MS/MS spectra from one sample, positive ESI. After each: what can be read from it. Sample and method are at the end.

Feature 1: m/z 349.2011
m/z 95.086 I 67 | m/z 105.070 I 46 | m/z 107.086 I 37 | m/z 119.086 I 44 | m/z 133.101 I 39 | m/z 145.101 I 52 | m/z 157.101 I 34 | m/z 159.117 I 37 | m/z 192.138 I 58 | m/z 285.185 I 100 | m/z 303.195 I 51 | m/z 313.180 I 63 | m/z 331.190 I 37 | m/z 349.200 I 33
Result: The ion is C20H29O5+. Confidence 1.00. RT 8.2 min.
Peak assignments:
349.200 = C20H29O5+ (precursor)
331.190 = C20H27O4+
313.180 = C20H25O3+
303.195 = C19H27O3+
285.185 = C19H25O2+
159.117 = C12H15+
157.101 = C12H13+
119.086 = C9H11+
107.086 = C8H11+
105.070 = C8H9+
95.086 = C7H11+

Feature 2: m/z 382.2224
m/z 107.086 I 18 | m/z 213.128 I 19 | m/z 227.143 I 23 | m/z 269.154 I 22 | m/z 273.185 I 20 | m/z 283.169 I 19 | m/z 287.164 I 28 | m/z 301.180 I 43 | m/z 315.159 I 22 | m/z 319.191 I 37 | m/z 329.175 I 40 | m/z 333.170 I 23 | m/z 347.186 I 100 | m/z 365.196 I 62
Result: Likely formula C20H28O6 ([M+NH4]+, ion C20H32NO6+). Confidence 0.97. RT 8.2 min.
Peak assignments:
365.196 = C20H29O6+
347.186 = C20H27O5+
333.170 = C19H25O5+
329.175 = C20H25O4+
319.191 = C19H27O4+
315.159 = C19H23O4+
301.180 = C19H25O3+
287.164 = C18H23O3+
283.169 = C19H23O2+
273.185 = C18H25O2+
269.154 = C18H21O2+
107.086 = C8H11+

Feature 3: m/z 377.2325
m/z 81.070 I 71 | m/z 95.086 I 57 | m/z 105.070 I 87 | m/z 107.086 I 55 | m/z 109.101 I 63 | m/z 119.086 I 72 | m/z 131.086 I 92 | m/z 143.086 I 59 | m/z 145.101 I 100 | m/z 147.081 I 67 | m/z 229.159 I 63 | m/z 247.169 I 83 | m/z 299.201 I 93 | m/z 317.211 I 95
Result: Likely formula C22H32O5 ([M+H]+, ion C22H33O5+). Confidence 0.74. RT 8.3 min.
Peak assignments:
317.211 = C20H29O3+
299.201 = C20H27O2+
247.169 = C16H23O2+
229.159 = C16H21O+
147.081 = C10H11O+
143.086 = C11H11+
131.086 = C10H11+
119.086 = C9H11+
109.101 = C8H13+
107.086 = C8H11+
105.070 = C8H9+
95.086 = C7H11+
81.070 = C6H9+

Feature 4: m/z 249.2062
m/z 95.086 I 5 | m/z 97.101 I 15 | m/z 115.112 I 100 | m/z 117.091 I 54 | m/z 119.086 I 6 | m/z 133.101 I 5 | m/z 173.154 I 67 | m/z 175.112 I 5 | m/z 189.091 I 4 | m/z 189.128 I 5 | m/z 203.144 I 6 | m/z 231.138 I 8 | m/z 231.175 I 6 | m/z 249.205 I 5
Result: Likely formula C13H28O4 ([M+H]+, ion C13H29O4+). Confidence 0.99. RT 8.3 min.
Peak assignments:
249.205 = C13H29O4+ (precursor)
173.154 = C10H21O2+
119.086 = C9H11+
117.091 = C6H13O2+
115.112 = C7H15O+
97.101 = C7H13+
95.086 = C7H11+

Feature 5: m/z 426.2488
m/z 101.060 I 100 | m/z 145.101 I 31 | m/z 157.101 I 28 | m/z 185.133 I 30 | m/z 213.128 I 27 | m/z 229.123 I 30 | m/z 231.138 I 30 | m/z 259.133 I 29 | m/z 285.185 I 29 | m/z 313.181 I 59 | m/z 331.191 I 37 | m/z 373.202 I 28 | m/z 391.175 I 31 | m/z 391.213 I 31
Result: Likely formula C22H32O7 ([M+NH4]+, ion C22H36NO7+). Confidence 0.97. RT 8.3 min.
Peak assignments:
391.213 = C22H31O6+
373.202 = C22H29O5+
331.191 = C20H27O4+
313.181 = C20H25O3+
285.185 = C19H25O2+
231.138 = C15H19O2+
229.123 = C15H17O2+
213.128 = C15H17O+
185.133 = C14H17+
157.101 = C12H13+
101.060 = C5H9O2+

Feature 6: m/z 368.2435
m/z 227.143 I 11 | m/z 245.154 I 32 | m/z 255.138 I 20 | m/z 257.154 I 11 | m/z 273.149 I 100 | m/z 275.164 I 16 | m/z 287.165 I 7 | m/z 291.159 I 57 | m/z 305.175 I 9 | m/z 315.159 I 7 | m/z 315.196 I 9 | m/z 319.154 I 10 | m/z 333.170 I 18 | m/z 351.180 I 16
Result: Likely formula C20H30O5 ([M+NH4]+, ion C20H34NO5+). Confidence 0.96. RT 8.3 min.
Peak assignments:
315.196 = C20H27O3+
305.175 = C18H25O4+
291.159 = C17H23O4+
287.165 = C18H23O3+
275.164 = C17H23O3+
273.149 = C17H21O3+
257.154 = C17H21O2+
255.138 = C17H19O2+

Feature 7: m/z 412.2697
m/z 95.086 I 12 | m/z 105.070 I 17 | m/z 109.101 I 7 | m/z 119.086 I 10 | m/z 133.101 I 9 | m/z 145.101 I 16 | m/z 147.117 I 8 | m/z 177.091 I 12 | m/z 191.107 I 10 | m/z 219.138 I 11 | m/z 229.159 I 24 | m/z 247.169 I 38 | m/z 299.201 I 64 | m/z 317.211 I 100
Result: Likely formula C22H34O6 ([M+NH4]+, ion C22H38NO6+). Confidence 1.00. RT 8.3 min.
Peak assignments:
317.211 = C20H29O3+
299.201 = C20H27O2+
247.169 = C16H23O2+
219.138 = C14H19O2+
191.107 = C12H15O2+
177.091 = C11H13O2+
147.117 = C11H15+
119.086 = C9H11+
109.101 = C8H13+
105.070 = C8H9+
95.086 = C7H11+

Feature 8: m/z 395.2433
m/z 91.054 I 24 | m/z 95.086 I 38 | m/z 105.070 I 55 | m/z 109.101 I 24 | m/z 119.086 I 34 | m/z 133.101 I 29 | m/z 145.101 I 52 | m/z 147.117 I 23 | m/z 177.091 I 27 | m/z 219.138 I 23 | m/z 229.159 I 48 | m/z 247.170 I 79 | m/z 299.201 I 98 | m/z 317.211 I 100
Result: Likely formula C22H34O6 ([M+H]+, ion C22H35O6+). Confidence 0.94. RT 8.3 min.
Peak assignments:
317.211 = C20H29O3+
299.201 = C20H27O2+
247.170 = C16H23O2+
229.159 = C16H21O+
219.138 = C14H19O2+
177.091 = C11H13O2+
147.117 = C11H15+
119.086 = C9H11+
109.101 = C8H13+
105.070 = C8H9+
95.086 = C7H11+
91.054 = C7H7+

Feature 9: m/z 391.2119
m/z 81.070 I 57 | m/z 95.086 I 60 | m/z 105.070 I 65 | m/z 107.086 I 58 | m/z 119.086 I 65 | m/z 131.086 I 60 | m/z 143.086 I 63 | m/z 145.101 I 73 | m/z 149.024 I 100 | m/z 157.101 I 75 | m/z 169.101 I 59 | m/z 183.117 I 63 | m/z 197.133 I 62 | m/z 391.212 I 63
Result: The ion is C22H31O6+. Confidence 0.99. RT 8.4 min.
Peak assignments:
391.212 = C22H31O6+ (precursor)
197.133 = C15H17+
183.117 = C14H15+
169.101 = C13H13+
157.101 = C12H13+
149.024 = C8H5O3+
143.086 = C11H11+
131.086 = C10H11+
119.086 = C9H11+
107.086 = C8H11+
105.070 = C8H9+
95.086 = C7H11+
81.070 = C6H9+

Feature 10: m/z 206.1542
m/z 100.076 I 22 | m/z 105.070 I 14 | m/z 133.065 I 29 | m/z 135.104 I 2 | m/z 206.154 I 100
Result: The ion is C13H20NO+. Confidence 1.00. RT 8.4 min.
Peak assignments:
206.154 = C13H20NO+ (precursor)
133.065 = C9H9O+
105.070 = C8H9+
100.076 = C5H10NO+

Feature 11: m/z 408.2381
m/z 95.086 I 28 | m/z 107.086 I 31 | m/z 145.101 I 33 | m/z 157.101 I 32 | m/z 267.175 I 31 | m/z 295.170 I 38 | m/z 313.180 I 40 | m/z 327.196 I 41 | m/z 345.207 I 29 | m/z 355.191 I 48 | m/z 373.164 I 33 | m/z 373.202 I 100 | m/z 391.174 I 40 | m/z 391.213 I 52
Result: Likely formula C22H30O6 ([M+NH4]+, ion C22H34NO6+). Confidence 0.97. RT 8.4 min.
Peak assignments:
391.213 = C22H31O6+
373.202 = C22H29O5+
355.191 = C22H27O4+
345.207 = C21H29O4+
327.196 = C21H27O3+
313.180 = C20H25O3+
295.170 = C20H23O2+
267.175 = C19H23O+
157.101 = C12H13+
107.086 = C8H11+
95.086 = C7H11+

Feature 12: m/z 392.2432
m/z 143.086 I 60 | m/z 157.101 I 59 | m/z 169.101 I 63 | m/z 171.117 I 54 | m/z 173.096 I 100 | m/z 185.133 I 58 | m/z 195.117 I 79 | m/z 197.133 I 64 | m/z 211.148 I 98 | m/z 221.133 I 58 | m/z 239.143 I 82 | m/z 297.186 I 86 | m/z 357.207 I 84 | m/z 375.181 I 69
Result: Likely formula C22H30O5 ([M+NH4]+, ion C22H34NO5+). Confidence 0.96. RT 8.4 min.
Peak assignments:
357.207 = C22H29O4+
297.186 = C20H25O2+
211.148 = C16H19+
197.133 = C15H17+
195.117 = C15H15+
185.133 = C14H17+
173.096 = C12H13O+
171.117 = C13H15+
169.101 = C13H13+
157.101 = C12H13+
143.086 = C11H11+

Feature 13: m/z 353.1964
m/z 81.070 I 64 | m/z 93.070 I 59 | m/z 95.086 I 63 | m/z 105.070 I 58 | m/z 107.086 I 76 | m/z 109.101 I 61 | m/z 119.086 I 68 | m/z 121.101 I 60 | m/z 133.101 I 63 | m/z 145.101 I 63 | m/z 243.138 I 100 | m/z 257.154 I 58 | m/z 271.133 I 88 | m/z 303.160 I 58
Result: The ion is C19H29O6+. Confidence 1.00. RT 8.4 min.
Peak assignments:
303.160 = C18H23O4+
271.133 = C17H19O3+
257.154 = C17H21O2+
243.138 = C16H19O2+
119.086 = C9H11+
109.101 = C8H13+
107.086 = C8H11+
105.070 = C8H9+
95.086 = C7H11+
93.070 = C7H9+
81.070 = C6H9+

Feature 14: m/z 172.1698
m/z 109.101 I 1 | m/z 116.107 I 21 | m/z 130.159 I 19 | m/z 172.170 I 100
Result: Likely formula C10H21NO ([M+H]+, ion C10H22NO+). Confidence 0.98. RT 8.5 min.
Possible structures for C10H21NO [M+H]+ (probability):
0.17 N,N-Dibutylacetamide, CCCCN(CCCC)C(C)=O
0.83 not listed
Peak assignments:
172.170 = C10H22NO+ (precursor)
130.159 = C8H20N+
116.107 = C6H14NO+

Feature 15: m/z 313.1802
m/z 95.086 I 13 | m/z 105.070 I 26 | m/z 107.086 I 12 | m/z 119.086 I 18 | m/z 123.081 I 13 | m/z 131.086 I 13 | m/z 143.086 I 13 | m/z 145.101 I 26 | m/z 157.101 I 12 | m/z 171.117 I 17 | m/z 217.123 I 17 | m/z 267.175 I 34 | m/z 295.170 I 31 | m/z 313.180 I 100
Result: The ion is C20H25O3+. Confidence 1.00. Co-elutes with scan 11, which gives this ion as a fragment: possibly formed in the source. RT 8.5 min.
Peak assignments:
313.180 = C20H25O3+ (precursor)
295.170 = C20H23O2+
267.175 = C19H23O+
217.123 = C14H17O2+
171.117 = C13H15+
157.101 = C12H13+
143.086 = C11H11+
131.086 = C10H11+
123.081 = C8H11O+
119.086 = C9H11+
107.086 = C8H11+
105.070 = C8H9+
95.086 = C7H11+

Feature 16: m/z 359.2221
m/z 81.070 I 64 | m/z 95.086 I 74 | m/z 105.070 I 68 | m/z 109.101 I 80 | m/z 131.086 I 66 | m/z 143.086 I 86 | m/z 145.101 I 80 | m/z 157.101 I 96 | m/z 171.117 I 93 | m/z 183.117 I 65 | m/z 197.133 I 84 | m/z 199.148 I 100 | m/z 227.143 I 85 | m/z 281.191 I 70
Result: The ion is C22H31O4+. Confidence 1.00. RT 8.5 min.
Peak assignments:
281.191 = C20H25O+
227.143 = C16H19O+
199.148 = C15H19+
197.133 = C15H17+
183.117 = C14H15+
171.117 = C13H15+
157.101 = C12H13+
143.086 = C11H11+
131.086 = C10H11+
109.101 = C8H13+
105.070 = C8H9+
95.086 = C7H11+
81.070 = C6H9+

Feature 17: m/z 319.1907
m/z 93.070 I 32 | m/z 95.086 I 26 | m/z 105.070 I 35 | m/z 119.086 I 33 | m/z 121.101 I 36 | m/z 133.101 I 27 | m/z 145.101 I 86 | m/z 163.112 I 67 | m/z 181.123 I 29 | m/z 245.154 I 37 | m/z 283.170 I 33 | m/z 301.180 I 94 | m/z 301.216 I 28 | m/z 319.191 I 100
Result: The ion is C19H27O4+. Confidence 1.00. RT 8.5 min.
Peak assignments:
319.191 = C19H27O4+ (precursor)
301.180 = C19H25O3+
283.170 = C19H23O2+
245.154 = C16H21O2+
181.123 = C11H17O2+
163.112 = C11H15O+
119.086 = C9H11+
105.070 = C8H9+
95.086 = C7H11+
93.070 = C7H9+

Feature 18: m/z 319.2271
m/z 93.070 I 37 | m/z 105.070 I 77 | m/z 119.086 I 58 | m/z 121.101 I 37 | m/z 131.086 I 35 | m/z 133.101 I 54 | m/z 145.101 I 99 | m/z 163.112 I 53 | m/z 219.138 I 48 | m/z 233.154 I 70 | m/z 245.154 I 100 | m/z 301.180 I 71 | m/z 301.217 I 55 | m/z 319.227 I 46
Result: The ion is C20H31O3+. Confidence 1.00. RT 8.5 min.
Peak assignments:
319.227 = C20H31O3+ (precursor)
301.217 = C20H29O2+
245.154 = C16H21O2+
233.154 = C15H21O2+
219.138 = C14H19O2+
163.112 = C11H15O+
131.086 = C10H11+
119.086 = C9H11+
105.070 = C8H9+
93.070 = C7H9+

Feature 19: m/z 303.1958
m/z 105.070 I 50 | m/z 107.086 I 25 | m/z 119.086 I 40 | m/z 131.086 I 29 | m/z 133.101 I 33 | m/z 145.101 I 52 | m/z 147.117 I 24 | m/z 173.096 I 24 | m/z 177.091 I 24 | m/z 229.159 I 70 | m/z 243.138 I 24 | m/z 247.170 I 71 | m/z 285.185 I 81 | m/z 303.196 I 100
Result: The ion is C19H27O3+. Confidence 1.00. RT 8.5 min.
Peak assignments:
303.196 = C19H27O3+ (precursor)
285.185 = C19H25O2+
247.170 = C16H23O2+
243.138 = C16H19O2+
229.159 = C16H21O+
177.091 = C11H13O2+
173.096 = C12H13O+
147.117 = C11H15+
131.086 = C10H11+
119.086 = C9H11+
107.086 = C8H11+
105.070 = C8H9+

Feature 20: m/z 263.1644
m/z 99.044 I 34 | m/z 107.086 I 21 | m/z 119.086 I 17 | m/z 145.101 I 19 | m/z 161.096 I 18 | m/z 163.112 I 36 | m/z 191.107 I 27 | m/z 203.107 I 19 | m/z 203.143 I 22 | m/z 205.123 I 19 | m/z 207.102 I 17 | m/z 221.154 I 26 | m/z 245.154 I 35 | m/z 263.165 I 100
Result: The ion is C16H23O3+. Confidence 1.00. RT 8.6 min.
Peak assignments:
263.165 = C16H23O3+ (precursor)
245.154 = C16H21O2+
221.154 = C14H21O2+
207.102 = C12H15O3+
205.123 = C13H17O2+
203.143 = C14H19O+
203.107 = C13H15O2+
191.107 = C12H15O2+
163.112 = C11H15O+
161.096 = C11H13O+
119.086 = C9H11+
107.086 = C8H11+
99.044 = C5H7O2+

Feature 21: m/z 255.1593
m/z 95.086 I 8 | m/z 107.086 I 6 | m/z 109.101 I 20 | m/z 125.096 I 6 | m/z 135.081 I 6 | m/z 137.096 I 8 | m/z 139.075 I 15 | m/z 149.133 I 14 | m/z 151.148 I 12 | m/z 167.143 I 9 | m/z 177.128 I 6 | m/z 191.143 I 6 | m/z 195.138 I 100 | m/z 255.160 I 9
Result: The ion is C14H23O4+. Confidence 0.99. RT 8.6 min.
Peak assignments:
255.160 = C14H23O4+ (precursor)
195.138 = C12H19O2+
191.143 = C13H19O+
177.128 = C12H17O+
167.143 = C11H19O+
151.148 = C11H19+
149.133 = C11H17+
139.075 = C8H11O2+
137.096 = C9H13O+
135.081 = C9H11O+
125.096 = C8H13O+
109.101 = C8H13+
107.086 = C8H11+
95.086 = C7H11+

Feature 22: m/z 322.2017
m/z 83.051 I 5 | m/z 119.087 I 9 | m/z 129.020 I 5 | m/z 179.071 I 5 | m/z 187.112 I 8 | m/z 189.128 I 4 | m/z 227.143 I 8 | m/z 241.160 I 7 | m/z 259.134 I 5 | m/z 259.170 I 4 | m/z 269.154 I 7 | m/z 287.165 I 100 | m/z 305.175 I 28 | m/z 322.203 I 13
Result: Likely formula C18H24O4 ([M+NH4]+, ion C18H28NO4+). Confidence 0.97. RT 8.6 min.
Possible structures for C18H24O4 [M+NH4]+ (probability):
0.14 CC1=CC(=O)C(C)(CCC(=O)O)C2C3CC4CC12CC4(C)O3
0.13 CC(C=CC1(O)C(C)=C(C2CC2)C(=O)CC1(C)C)=CC(=O)O
0.06 C=CCC1=C(C)C(O)(C=CC(C)=CC(=O)O)C(C)(C)CC1=O
0.06 CC12CCC34CC3(CC(=O)O)C(=O)CCC4C1(C)CCC2=O
0.61 not listed
Peak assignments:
322.203 = C18H28NO4+ (precursor)
305.175 = C18H25O4+
287.165 = C18H23O3+
269.154 = C18H21O2+
259.170 = C17H23O2+
259.134 = C16H19O3+
241.160 = C17H21O+
227.143 = C16H19O+
189.128 = C13H17O+
187.112 = C13H15O+
179.071 = C10H11O3+

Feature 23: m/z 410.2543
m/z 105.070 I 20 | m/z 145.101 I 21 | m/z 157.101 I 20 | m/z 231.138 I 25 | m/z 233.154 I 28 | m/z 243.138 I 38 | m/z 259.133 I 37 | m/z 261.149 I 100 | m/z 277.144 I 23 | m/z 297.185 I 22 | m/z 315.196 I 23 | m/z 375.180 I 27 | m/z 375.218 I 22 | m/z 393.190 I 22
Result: Likely formula C22H32O6 ([M+NH4]+, ion C22H36NO6+). Confidence 0.96. RT 8.6 min.
Peak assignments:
375.218 = C22H31O5+
315.196 = C20H27O3+
297.185 = C20H25O2+
277.144 = C16H21O4+
261.149 = C16H21O3+
233.154 = C15H21O2+
231.138 = C15H19O2+
157.101 = C12H13+
105.070 = C8H9+

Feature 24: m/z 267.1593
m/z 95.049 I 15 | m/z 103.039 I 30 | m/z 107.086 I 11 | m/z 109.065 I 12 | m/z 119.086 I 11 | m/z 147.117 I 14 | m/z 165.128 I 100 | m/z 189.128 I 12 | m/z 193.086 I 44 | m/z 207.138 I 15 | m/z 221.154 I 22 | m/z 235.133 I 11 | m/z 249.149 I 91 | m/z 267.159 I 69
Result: The ion is C15H23O4+. Confidence 1.00. RT 8.7 min.
Peak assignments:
267.159 = C15H23O4+ (precursor)
249.149 = C15H21O3+
235.133 = C14H19O3+
221.154 = C14H21O2+
207.138 = C13H19O2+
193.086 = C11H13O3+
189.128 = C13H17O+
165.128 = C11H17O+
147.117 = C11H15+
119.086 = C9H11+
109.065 = C7H9O+
107.086 = C8H11+
103.039 = C4H7O3+
95.049 = C6H7O+

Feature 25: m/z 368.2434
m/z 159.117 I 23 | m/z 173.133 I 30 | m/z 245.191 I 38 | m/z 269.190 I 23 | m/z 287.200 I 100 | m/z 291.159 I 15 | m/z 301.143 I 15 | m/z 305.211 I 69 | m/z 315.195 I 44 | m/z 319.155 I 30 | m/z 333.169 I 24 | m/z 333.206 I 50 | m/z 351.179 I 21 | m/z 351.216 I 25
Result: The ion is C20H34NO5+. Confidence 1.00. RT 8.7 min.
Peak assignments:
351.216 = C20H31O5+
333.206 = C20H29O4+
315.195 = C20H27O3+
305.211 = C19H29O3+
291.159 = C17H23O4+
287.200 = C19H27O2+
269.190 = C19H25O+
245.191 = C17H25O+
173.133 = C13H17+
159.117 = C12H15+

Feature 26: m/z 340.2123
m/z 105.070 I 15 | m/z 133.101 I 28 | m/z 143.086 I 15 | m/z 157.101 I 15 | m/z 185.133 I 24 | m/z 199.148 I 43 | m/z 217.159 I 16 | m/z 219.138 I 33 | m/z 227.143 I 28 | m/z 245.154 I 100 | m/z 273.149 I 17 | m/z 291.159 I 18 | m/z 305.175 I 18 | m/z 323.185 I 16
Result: Likely formula C18H26O5 ([M+NH4]+, ion C18H30NO5+). Confidence 1.00. RT 8.7 min.
Peak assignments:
323.185 = C18H27O5+
305.175 = C18H25O4+
291.159 = C17H23O4+
273.149 = C17H21O3+
245.154 = C16H21O2+
227.143 = C16H19O+
219.138 = C14H19O2+
217.159 = C15H21O+
199.148 = C15H19+
185.133 = C14H17+
157.101 = C12H13+
143.086 = C11H11+
105.070 = C8H9+

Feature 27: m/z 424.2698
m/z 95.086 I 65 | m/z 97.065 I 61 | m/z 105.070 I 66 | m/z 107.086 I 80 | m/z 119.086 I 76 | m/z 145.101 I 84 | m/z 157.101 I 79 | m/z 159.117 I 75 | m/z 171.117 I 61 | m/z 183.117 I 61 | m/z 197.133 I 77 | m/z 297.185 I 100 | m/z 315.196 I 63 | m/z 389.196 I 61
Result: Likely formula C23H34O6 ([M+NH4]+, ion C23H38NO6+). Confidence 0.96. RT 8.7 min.
Peak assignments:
315.196 = C20H27O3+
297.185 = C20H25O2+
197.133 = C15H17+
183.117 = C14H15+
171.117 = C13H15+
159.117 = C12H15+
157.101 = C12H13+
119.086 = C9H11+
107.086 = C8H11+
105.070 = C8H9+
97.065 = C6H9O+
95.086 = C7H11+

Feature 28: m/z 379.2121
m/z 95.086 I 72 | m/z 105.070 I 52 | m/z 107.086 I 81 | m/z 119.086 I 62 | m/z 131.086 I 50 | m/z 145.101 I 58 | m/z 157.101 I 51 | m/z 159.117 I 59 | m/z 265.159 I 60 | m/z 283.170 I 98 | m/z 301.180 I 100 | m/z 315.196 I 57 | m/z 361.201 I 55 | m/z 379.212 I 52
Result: Likely formula C21H30O6 ([M+H]+, ion C21H31O6+). Confidence 0.87. RT 8.7 min.
Peak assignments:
379.212 = C21H31O6+ (precursor)
361.201 = C21H29O5+
315.196 = C20H27O3+
301.180 = C19H25O3+
283.170 = C19H23O2+
265.159 = C19H21O+
159.117 = C12H15+
157.101 = C12H13+
131.086 = C10H11+
119.086 = C9H11+
107.086 = C8H11+
105.070 = C8H9+
95.086 = C7H11+

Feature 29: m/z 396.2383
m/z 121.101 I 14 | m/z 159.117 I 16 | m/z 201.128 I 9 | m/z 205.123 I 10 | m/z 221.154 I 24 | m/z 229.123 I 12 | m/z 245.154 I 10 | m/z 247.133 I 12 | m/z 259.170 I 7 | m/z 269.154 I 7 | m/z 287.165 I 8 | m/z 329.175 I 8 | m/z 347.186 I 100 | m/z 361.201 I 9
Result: Likely formula C21H30O6 ([M+NH4]+, ion C21H34NO6+). Confidence 0.99. RT 8.7 min.
Peak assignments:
361.201 = C21H29O5+
347.186 = C20H27O5+
329.175 = C20H25O4+
287.165 = C18H23O3+
269.154 = C18H21O2+
259.170 = C17H23O2+
247.133 = C15H19O3+
245.154 = C16H21O2+
221.154 = C14H21O2+
205.123 = C13H17O2+
201.128 = C14H17O+
159.117 = C12H15+

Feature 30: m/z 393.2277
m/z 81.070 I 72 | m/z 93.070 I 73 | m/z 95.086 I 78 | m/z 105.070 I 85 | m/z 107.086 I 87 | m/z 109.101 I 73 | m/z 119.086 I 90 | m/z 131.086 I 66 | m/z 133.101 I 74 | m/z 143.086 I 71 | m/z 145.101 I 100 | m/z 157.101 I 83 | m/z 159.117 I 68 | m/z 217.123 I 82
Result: Likely formula C22H32O6 ([M+H]+, ion C22H33O6+). Confidence 0.95. RT 8.7 min.
Peak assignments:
217.123 = C14H17O2+
159.117 = C12H15+
157.101 = C12H13+
143.086 = C11H11+
131.086 = C10H11+
119.086 = C9H11+
109.101 = C8H13+
107.086 = C8H11+
105.070 = C8H9+
95.086 = C7H11+
93.070 = C7H9+
81.070 = C6H9+

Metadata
Source given for the study: environmental samples
MS platform: Q Exactive
Study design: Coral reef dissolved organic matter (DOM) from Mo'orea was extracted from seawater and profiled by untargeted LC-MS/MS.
Setting: coral reef, Mo'orea
Material: seawater DOM (PPL extract)
Method: Q Exactive LC-MS/MS, PPL extract
Data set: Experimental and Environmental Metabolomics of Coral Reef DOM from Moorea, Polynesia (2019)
